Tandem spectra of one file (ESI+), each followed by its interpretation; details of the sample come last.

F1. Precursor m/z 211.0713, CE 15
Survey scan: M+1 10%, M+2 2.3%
165.066:100[C8H9N2O2+ loss of CH2O2] 150.043:16 166.069:13 138.056:13[C7H8NO2+ loss of C2H3NO2] 109.052:12 137.071:9[C7H9N2O+ loss of C2H2O3] 211.070:7[C9H11N2O4+ precursor] 139.002:6 139.006:4 108.045:4[C6H6NO+ loss of C3H5NO3] 151.047:3 147.055:3 136.041:3
-> C9H11N2O4+; most likely C9H10N2O4 as [M+H]+. No structure assigned. Likely class: Carboxylic acids and derivatives. Retention time: 0.9 min.
Chance of each structure for C9H10N2O4 [M+H]+: 0.13 2-[(1-methyl-6-oxopyridine-3-carbonyl)amino]acetic acid, Cn1cc(C(=O)NCC(=O)O)ccc1=O | 0.87 something else

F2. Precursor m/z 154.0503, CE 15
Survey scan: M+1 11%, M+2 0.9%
154.050:100[C7H8NO3+ precursor] 108.045:26[C6H6NO+ loss of CH2O2] 110.061:20[C6H8NO+ loss of CO2] 109.046:3 126.055:3[C6H8NO2+ loss of CO] 109.053:2 103.055:1 136.040:1[C7H6NO2+ loss of H2O] 109.075:1 111.034:1 123.068:1 127.056:1 111.086:1 122.019:1 139.030:1 124.950:1 136.078:1
-> C7H8NO3+; most likely C7H7NO3 as [M+H]+. No structure assigned. Retention time: 1.6 min.

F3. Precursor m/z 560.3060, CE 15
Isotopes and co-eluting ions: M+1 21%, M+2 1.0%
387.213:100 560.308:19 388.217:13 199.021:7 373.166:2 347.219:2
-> Ion formula C27H46NO11+; adduct and structure open. Likely class: Steroids and steroid derivatives. This ion alone may not settle the call. Retention time: 6.1 min.

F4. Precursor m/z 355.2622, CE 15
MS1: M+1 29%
145.101:100[C11H13+] 355.260:79[C24H35O2+ precursor] 183.120:54 187.146:50 199.150:49[C15H19+ loss of C9H16O2] 215.180:49[C16H23+ loss of C8H12O2] 213.164:47[C16H21+ loss of C8H14O2] 157.101:40[C12H13+ loss of C12H22O2] 185.134:40[C14H17+ loss of C10H18O2] 143.087:36 105.071:34[C8H9+] 171.115:34 227.181:31[C17H23+ loss of C7H12O2] 215.143:30[C15H19O+ loss of C9H16O] 247.161:26 201.166:25 107.085:24[C8H11+] 133.101:24[C10H13+] 173.885:23 195.040:23 159.116:23[C12H15+ loss of C12H20O2] 183.114:22 277.198:22 177.162:21 105.066:20 302.005:20 310.265:20 129.071:19[C10H9+]
-> Ion formula C24H35O2+; adduct and structure open. Retention time: 7.4 min.

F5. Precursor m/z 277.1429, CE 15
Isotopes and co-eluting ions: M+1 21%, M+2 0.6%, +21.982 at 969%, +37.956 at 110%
216.113:100 241.121:74[C16H17O2+ loss of 2 H2O] 189.089:72 226.100:71 184.090:66 145.061:66 165.093:65[C10H13O2+ loss of C6H8O2] 124.053:63 259.132:63[C16H19O3+ loss of H2O] 231.137:59[C15H19O2+ loss of CH2O2] 156.096:55 187.113:50[C13H15O+ loss of C3H6O3] 201.045:45 217.123:43[C14H17O2+ loss of C2H4O2] 215.108:43[C14H15O2+ loss of C2H6O2] 151.075:41[C9H11O2+ loss of C7H10O2] 211.077:41[C14H11O2+ loss of C2H10O2] 203.101:41 160.084:40 198.103:38 142.079:37 159.078:36 128.063:35 179.098:35 163.109:34 188.080:33 203.142:33[C14H19O+ loss of C2H2O3] 202.093:33
-> Ion formula C16H21O4+; adduct and structure open. Retention time: 7.5 min.
Chance of each structure for C16H20O4 [M+H]+: 0.14 CC1=C(C)C(=O)C(CCC2(C)CCC(=O)O2)=C(C)C1=O | 0.86 something else

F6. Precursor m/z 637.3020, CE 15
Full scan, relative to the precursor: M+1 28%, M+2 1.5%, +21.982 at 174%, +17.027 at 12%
283.262:100 311.292:22 255.232:21[C16H31O2+] 281.169:6 311.299:5 112.893:5 181.025:5[C7H5N2O4+] 625.036:5 346.801:4 637.304:4[C32H39F2N8O4+ precursor] 159.082:4[C8H12FO2+] 281.251:4 469.120:4[C20H15F2N8O4+ loss of C12H24] 252.187:4 337.020:4 467.165:4[C23H21F2N6O3+ loss of C9H18N2O] 478.279:3 247.056:3 327.219:3 500.900:3 258.826:3 504.854:3 593.486:3 311.870:3 184.890:3 458.841:3 184.959:2 260.871:2
-> Formula only (level 4): C32H38F2N8O4, [M+H]+. Retention time: 9.5 min.

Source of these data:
MS platform: Waters SYNAPT G2-S
